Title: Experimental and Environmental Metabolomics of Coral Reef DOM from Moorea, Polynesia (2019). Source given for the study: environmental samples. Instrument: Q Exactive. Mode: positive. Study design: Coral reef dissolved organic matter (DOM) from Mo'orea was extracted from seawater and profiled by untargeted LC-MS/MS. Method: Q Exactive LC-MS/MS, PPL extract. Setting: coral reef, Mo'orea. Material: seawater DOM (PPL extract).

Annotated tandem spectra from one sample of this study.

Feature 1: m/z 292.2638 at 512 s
292.263;100.0 [C19H34NO+ (precursor)]
180.139;13.0 [C11H18NO+]
135.081;6.2 [C9H11O+]
247.206;4.7 [C17H27O+ (C2H7N lost)]
113.133;0.9 [C8H17+]
233.191;0.9 [C16H25O+ (C3H9N lost)]
165.115;0.7
191.144;0.7 [C13H19O+]
Annotation?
C19H34NO+; most likely C19H33NO as [M+H]+. No structure assigned. Likely class: Benzene and substituted derivatives. Confidence 0.98.

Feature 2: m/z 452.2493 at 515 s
115.075;100.0 [C6H11O2+]
226.200;51.3
227.203;37.4
225.197;29.2
129.018;18.3 [C5H5O4+]
157.013;15.4 [C6H5O5+]
228.205;15.0
357.192;10.3 [C18H29O7+ (C2H9NO3 lost)]
100.112;9.7
417.213;8.8 [C20H33O9+ (H2O + NH3 lost)]
185.081;8.1 [C9H13O4+]
285.134;6.3
101.116;5.8
139.003;5.8
345.155;3.9
183.065;3.7
228.151;3.1
227.147;3.1
303.145;2.6
211.060;2.5
257.138;2.3
217.035;2.1
What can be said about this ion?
C20H38NO10+; most likely C20H34O10 as [M+NH4]+. No structure assigned. Confidence 0.95.

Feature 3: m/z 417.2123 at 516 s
115.076;100.0 [C6H11O2+]
157.013;87.2 [C6H5O5+]
129.018;68.2 [C5H5O4+]
85.029;53.0 [C4H5O2+]
139.003;40.0
357.192;27.5 [C18H29O7+ (C2H4O2 lost)]
225.197;24.6
226.200;24.2
192.139;23.0
185.081;22.8 [C9H13O4+]
193.142;19.4
285.134;17.3 [C14H21O6+]
218.126;14.1
211.060;14.0 [C10H11O5+]
183.066;12.5 [C9H11O4+]
99.044;10.8 [C5H7O2+]
213.076;8.7 [C10H13O5+]
217.123;8.6 [C14H17O2+]
89.060;7.2 [C4H9O2+]
119.050;6.8 [C8H7O+]
100.112;6.3
320.289;6.2
340.256;5.3
111.008;5.1 [C5H3O3+]
345.155;4.9 [C16H25O8+ (C4H8O lost)]
217.034;4.2 [C8H9O7+]
257.139;4.1 [C13H21O5+]
161.060;3.7
229.071;3.6
81.070;3.6
147.029;3.6
303.145;3.5
339.182;3.5
134.032;3.5
151.096;3.4
175.024;3.3
What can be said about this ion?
Ion formula C20H33O9+; adduct and structure open. Confidence 0.91.

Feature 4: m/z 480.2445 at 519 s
155.071;100.0 [C8H11O3+]
87.044;56.9 [C4H7O2+]
259.118;29.7 [C12H19O6+]
173.081;28.5 [C8H13O4+]
119.071;25.9 [C5H11O3+]
101.060;24.4 [C5H9O2+]
291.144;22.1 [C13H23O7+]
205.107;21.3 [C9H17O5+]
241.107;8.8 [C12H17O5+]
115.076;8.8 [C6H11O2+]
187.097;7.5 [C9H15O4+]
191.092;6.8 [C8H15O5+]
99.044;6.5 [C5H7O2+]
377.181;5.8 [C17H29O9+]
345.155;5.2 [C16H25O8+]
105.055;3.9
273.134;2.6
Which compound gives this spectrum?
C21H38NO11+; most likely C21H34O11 as [M+NH4]+. No structure assigned. Confidence 0.99.
Possible structures for C21H34O11 [M+NH4]+ (probability): 18% COC(=O)CC(C)OC(=O)CC(C)OC(=O)CC(C)OC(=O)CC(C)OC(=O)CC(C)O (in silico); 82% other

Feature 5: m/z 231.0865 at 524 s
129.018;100.0 [C5H5O4+]
139.003;47.3
157.013;38.5 [C6H5O5+ (C4H10O lost)]
111.008;13.5 [C5H3O3+]
185.081;3.4
87.008;2.3
Identity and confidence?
Ion formula C10H15O6+; adduct and structure open. Likely class: Carboxylic acids and derivatives. Confidence 1.00.

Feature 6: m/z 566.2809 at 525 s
155.071;100.0 [C8H11O3+]
83.049;79.3 [C5H7O+]
87.044;49.6 [C4H7O2+]
169.086;31.2 [C9H13O3+]
173.081;27.2 [C8H13O4+]
101.060;23.7 [C5H9O2+]
259.118;19.4 [C12H19O6+]
273.134;13.8 [C13H21O6+]
191.092;12.3 [C8H15O5+]
105.055;9.0 [C4H9O3+]
359.171;8.3 [C17H27O8+]
187.097;7.6 [C9H15O4+]
255.123;6.9 [C13H19O5+]
277.128;6.9 [C12H21O7+]
241.106;4.9
291.143;4.7 [C13H23O7+]
377.179;4.4
95.086;3.6
345.155;3.6
107.086;3.3
81.070;2.7
109.065;2.7
205.107;2.7
123.081;2.6
99.044;2.6
135.081;2.3
133.102;2.3
93.070;2.2
119.086;2.2
105.070;2.2
121.102;2.1
531.259;2.1
147.117;2.1
95.050;2.1
163.112;2.1
Identity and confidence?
C25H44NO13+; most likely C25H40O13 as [M+NH4]+. No structure assigned. Likely class: Carboxylic acids and derivatives. Confidence 0.99.

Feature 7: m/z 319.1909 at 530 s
165.091;100.0 [C10H13O2+]
301.180;28.8 [C19H25O3+ (H2O lost)]
203.107;26.4 [C13H15O2+]
283.170;24.3 [C19H23O2+ (2 H2O lost)]
149.096;13.6 [C10H13O+]
177.091;10.4 [C11H13O2+]
189.091;9.5 [C12H13O2+]
319.190;9.2 [C19H27O4+ (precursor)]
125.096;6.5 [C8H13O+]
191.107;5.8 [C12H15O2+]
93.070;5.7 [C7H9+]
255.175;5.5 [C18H23O+ (CH2O2 + H2O lost)]
273.149;5.3 [C17H21O3+ (C2H6O lost)]
273.185;5.2 [C18H25O2+ (CH2O2 lost)]
137.096;5.0 [C9H13O+]
205.123;4.8 [C13H17O2+]
109.101;4.8 [C8H13+]
134.109;4.7
121.101;4.5 [C9H13+]
119.086;4.3 [C9H11+]
199.112;4.2 [C14H15O+]
107.086;4.0 [C8H11+]
97.101;3.9
175.112;3.5
245.154;3.1
145.101;3.0
217.123;3.0
81.070;2.9
95.086;2.9
291.160;2.8
163.112;2.5
133.101;2.5
135.081;2.3
151.076;2.2
187.112;2.2
171.117;2.2
What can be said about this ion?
C19H27O4+; most likely C19H26O4 as [M+H]+. No structure assigned. Confidence 0.85.
Possible structures for C19H26O4 [M+H]+ (probability): 12% Cc1c(C)c2c(c(C)c1O)C=CC(C)(CCCC(C)C(=O)O)O2 (in silico); 88% other

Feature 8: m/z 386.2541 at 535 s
207.102;100.0 [C12H15O3+]
177.128;53.5 [C12H17O+]
87.044;38.9 [C4H7O2+]
121.065;34.9 [C8H9O+]
263.164;19.1
313.165;14.7 [C16H25O6+ (C4H11N lost)]
163.076;12.3 [C10H11O2+]
133.086;3.8
219.138;3.0
89.060;2.7
Best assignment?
Ion formula C20H36NO6+; adduct and structure open. Confidence 1.00.

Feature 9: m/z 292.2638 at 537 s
247.206;100.0 [C17H27O+ (C2H7N lost)]
292.264;60.6 [C19H34NO+ (precursor)]
163.112;41.6 [C11H15O+]
177.128;19.2 [C12H17O+]
191.143;13.4 [C13H19O+]
149.096;7.6 [C10H13O+]
135.081;4.8 [C9H11O+]
95.086;3.5
81.070;2.8
109.101;2.6
121.065;2.3
Identity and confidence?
Ion formula C19H34NO+; adduct and structure open. Confidence 1.00.

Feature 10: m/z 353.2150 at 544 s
307.209;100.0 [C19H31OS+ (CH2O2 lost)]
353.215;71.0 [C20H33O3S+ (precursor)]
109.101;11.8 [C8H13+]
231.211;10.7 [C17H27+]
135.117;8.9 [C10H15+]
257.227;8.5 [C19H29+ (CH4O3S lost)]
123.117;8.5 [C9H15+]
149.133;8.3 [C11H17+]
121.101;5.7 [C9H13+]
95.086;5.0 [C7H11+]
147.117;3.7
107.086;3.5
81.070;3.4
225.131;3.4
122.073;2.8
175.148;2.8
193.123;2.7
133.101;2.5
161.133;2.4
93.070;2.3
289.199;2.2
Identity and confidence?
C20H33O3S+; most likely C20H32O3S as [M+H]+. No structure assigned. Confidence 0.88.

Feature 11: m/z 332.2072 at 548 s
156.066;100.0 [C7H10NO3+]
230.139;14.6 [C11H20NO4+]
114.055;10.8 [C5H8NO2+]
184.061;7.2
129.018;6.4 [C5H5O4+]
166.050;4.0
185.081;2.3
258.134;2.0
Which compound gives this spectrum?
C16H30NO6+; most likely C16H29NO6 as [M+H]+. No structure assigned. Confidence 0.98.

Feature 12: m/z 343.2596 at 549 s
88.112;100.0 [C5H14N+]
217.155;90.2 [C10H21N2O3+]
200.128;73.6 [C10H18NO3+]
171.149;69.5 [C9H19N2O+]
199.144;56.6 [C10H19N2O2+]
154.123;48.6 [C9H16NO+]
130.050;36.3 [C5H8NO3+]
98.060;27.5 [C5H8NO+]
84.045;18.4 [C4H6NO+]
153.139;14.4 [C9H17N2+]
325.256;7.8
343.265;7.0
297.254;6.2 [C17H33N2O2+ (CH2O2 lost)]
210.149;3.4
127.112;3.3
256.154;3.0
240.232;2.5
109.101;2.4
Annotation?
Ion formula C18H35N2O4+; adduct and structure open. Likely class: Carboxylic acids and derivatives. Confidence 0.99.

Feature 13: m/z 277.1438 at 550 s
231.138;100.0 [C15H19O2+ (CH2O2 lost)]
259.133;73.7 [C16H19O3+ (H2O lost)]
171.138;58.4
241.123;36.7 [C16H17O2+ (2 H2O lost)]
165.091;26.9 [C10H13O2+]
277.144;25.9 [C16H21O4+ (precursor)]
189.091;25.9 [C12H13O2+ (C4H8O2 lost)]
215.107;24.2 [C14H15O2+ (C2H6O2 lost)]
217.123;23.9 [C14H17O2+ (C2H4O2 lost)]
203.107;18.5 [C13H15O2+ (C3H6O2 lost)]
213.128;15.0 [C15H17O+ (CH2O2 + H2O lost)]
189.127;11.3 [C13H17O+ (C3H4O3 lost)]
151.076;10.2 [C9H11O2+]
93.070;10.2 [C7H9+]
226.099;10.2 [C15H14O2+•]
139.076;9.0 [C8H11O2+]
203.143;6.9 [C14H19O+ (C2H2O3 lost)]
185.133;6.9 [C14H17+ (C2H4O4 lost)]
149.096;6.8 [C10H13O+]
105.070;6.6 [C8H9+]
131.086;6.6 [C10H11+]
177.091;6.6 [C11H13O2+]
216.115;6.3
175.112;6.1 [C12H15O+]
199.112;6.0 [C14H15O+ (C2H6O3 lost)]
244.110;5.9
107.086;5.9 [C8H11+]
175.076;5.7 [C11H11O2+]
202.099;5.4
187.112;4.8 [C13H15O+ (C3H6O3 lost)]
195.117;4.5 [C15H15+ (CH6O4 lost)]
223.112;4.5 [C16H15O+ (3 H2O lost)]
249.112;3.8
171.117;3.8
190.099;3.5
83.049;3.4
What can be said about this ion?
Ion formula C16H21O4+; adduct and structure open. Confidence 1.00.

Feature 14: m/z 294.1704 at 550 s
231.138;100.0 [C15H19O2+ (CH5NO2 lost)]
259.133;94.3 [C16H19O3+ (H2O + NH3 lost)]
277.144;93.5 [C16H21O4+ (NH3 lost)]
171.138;51.7 [C10H19O2+]
241.122;33.8 [C16H17O2+ (2 H2O + NH3 lost)]
165.091;21.4 [C10H13O2+]
215.107;18.9 [C14H15O2+ (C2H9NO2 lost)]
189.091;16.1 [C12H13O2+]
217.122;15.8 [C14H17O2+ (C2H7NO2 lost)]
203.107;11.8 [C13H15O2+ (C3H9NO2 lost)]
213.128;9.5 [C15H17O+ (CH7NO3 lost)]
139.075;8.4 [C8H11O2+]
189.127;7.0 [C13H17O+]
151.076;6.7 [C9H11O2+]
226.099;5.5
93.070;4.8 [C7H9+]
249.112;4.8 [C14H17O4+ (C2H7N lost)]
203.143;4.7 [C14H19O+ (C2H5NO3 lost)]
177.091;4.4 [C11H13O2+]
185.133;4.0
199.112;3.6
223.112;3.4
244.110;3.4
175.076;3.3
175.112;3.1
187.112;3.0
216.115;2.7
217.089;2.6
202.099;2.6
195.117;2.5
149.096;2.2
Identity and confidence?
C16H24NO4+; most likely C16H20O4 as [M+NH4]+. No structure assigned. Confidence 0.99.
Possible structures for C16H20O4 [M+NH4]+ (probability): 24% CC1=C(C)C(=O)C(CCC2(C)CCC(=O)O2)=C(C)C1=O; 16% CC(=CCC1=C(C)C(=O)C(C)=C(C)C1=O)CCC(=O)O; 60% other

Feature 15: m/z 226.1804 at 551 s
226.180;100.0 [C13H24NO2+ (precursor)]
180.175;78.1 [C12H22N+ (CH2O2 lost)]
163.148;35.6 [C12H19+ (CH5NO2 lost)]
81.070;26.9 [C6H9+]
83.086;25.6 [C6H11+]
95.086;24.8 [C7H11+]
107.086;19.6 [C8H11+]
121.101;18.3 [C9H13+]
97.101;17.3 [C7H13+]
208.170;14.4 [C13H22NO+ (H2O lost)]
181.159;12.4 [C12H21O+ (CH3NO lost)]
198.185;11.6
93.070;11.6 [C7H9+]
173.133;10.3 [C13H17+ (2 H2O + NH3 lost)]
124.112;8.1 [C8H14N+]
111.081;7.8 [C7H11O+]
97.065;6.3 [C6H9O+]
79.055;6.0 [C6H7+]
100.076;5.8 [C5H10NO+]
114.092;5.6 [C6H12NO+]
138.128;5.5 [C9H16N+ (C4H8O2 lost)]
110.097;5.3 [C7H12N+]
109.101;5.1 [C8H13+]
135.117;5.0 [C10H15+ (C3H9NO2 lost)]
131.086;4.9 [C10H11+ (C3H13NO2 lost)]
190.159;4.2 [C13H20N+ (2 H2O lost)]
91.054;4.2 [C7H7+]
125.096;3.9 [C8H13O+]
123.117;3.8 [C9H15+]
100.112;3.5
96.081;3.0 [C6H10N+]
86.060;3.0
128.107;2.7 [C7H14NO+ (C6H10O lost)]
75.027;2.7
209.153;2.5 [C13H21O2+ (NH3 lost)]
149.133;2.2 [C11H17+ (C2H7NO2 lost)]
What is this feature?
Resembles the [M+H-H2O]+ spectrum of Brassylic acid (O=C(O)CCCCCCCCCCCC(=O)O, m/z 227.1642); the precursor differs by +HN -O. Ion formula C13H24NO2+. Reads as O replaced by NH (such as acid to amide). The link is tentative.

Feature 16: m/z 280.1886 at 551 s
280.189;100.0 [C14H27NNaO3+ (precursor)]
109.101;2.1 [C8H13+]
95.086;2.0 [C7H11+]
81.070;1.9 [C6H9+]
123.117;1.3 [C9H15+]
83.086;1.3 [C6H11+]
97.102;0.8 [C7H13+]
137.133;0.7 [C10H17+]
263.165;0.7
231.138;0.6
Which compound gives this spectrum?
C14H27NNaO3+; most likely C14H27NO3 as [M+Na]+. No structure assigned. Another ion of the same compound would help confirm this. Confidence 0.92.

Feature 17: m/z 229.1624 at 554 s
229.162;100.0 [C13H25OS+ (precursor)]
109.101;11.8 [C8H13+]
123.117;10.4 [C9H15+]
95.086;9.4 [C7H11+]
97.101;7.1 [C7H13+]
81.070;6.3 [C6H9+]
83.086;6.0 [C6H11+]
77.006;4.9 [C2H5OS+]
179.180;4.6 [C13H23+ (H2OS lost)]
91.021;4.2 [C3H7OS+]
105.037;2.5 [C4H9OS+]
111.117;2.1 [C8H15+]
137.133;1.6 [C10H17+ (C3H8OS lost)]
119.053;1.4 [C5H11OS+]
121.101;1.0 [C9H13+]
93.070;0.8 [C7H9+]
133.068;0.7 [C6H13OS+ (C7H12 lost)]
87.026;0.7 [C4H7S+]
177.164;0.7 [C13H21+ (H4OS lost)]
107.086;0.7 [C8H11+]
173.098;0.6
125.133;0.5 [C9H17+]
Annotation?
C13H25OS+; most likely C13H24OS as [M+H]+. No structure assigned. Confidence 0.91.

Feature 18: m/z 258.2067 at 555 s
226.180;100.0 [C13H24NO2+ (CH4O lost)]
180.175;22.6 [C12H22N+ (C2H6O3 lost)]
163.148;21.9 [C12H19+ (C2H9NO3 lost)]
181.159;10.1 [C12H21O+ (C2H7NO2 lost)]
81.069;8.8 [C6H9+]
208.170;8.2 [C13H22NO+ (CH6O2 lost)]
173.133;8.0 [C13H17+ (CH11NO3 lost)]
95.086;7.5 [C7H11+]
107.086;7.4 [C8H11+]
83.085;6.5 [C6H11+]
121.101;6.2 [C9H13+]
97.101;5.2 [C7H13+]
198.185;4.4 [C12H24NO+ (C2H4O2 lost)]
93.070;3.6
111.081;3.1
131.086;2.5
97.065;2.5
109.101;2.2
135.117;2.0
124.112;2.0
191.143;2.0
Which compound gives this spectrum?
C14H28NO3+; most likely C14H27NO3 as [M+H]+. No structure assigned. Confidence 0.99.
Possible structures for C14H27NO3 [M+H]+ (probability): 9% COC(=O)CCCCCCCCCCCC(N)=O (in silico); 3% 14-amino-14-oxotetradecanoic acid, NC(=O)CCCCCCCCCCCCC(=O)O (in silico); 88% other
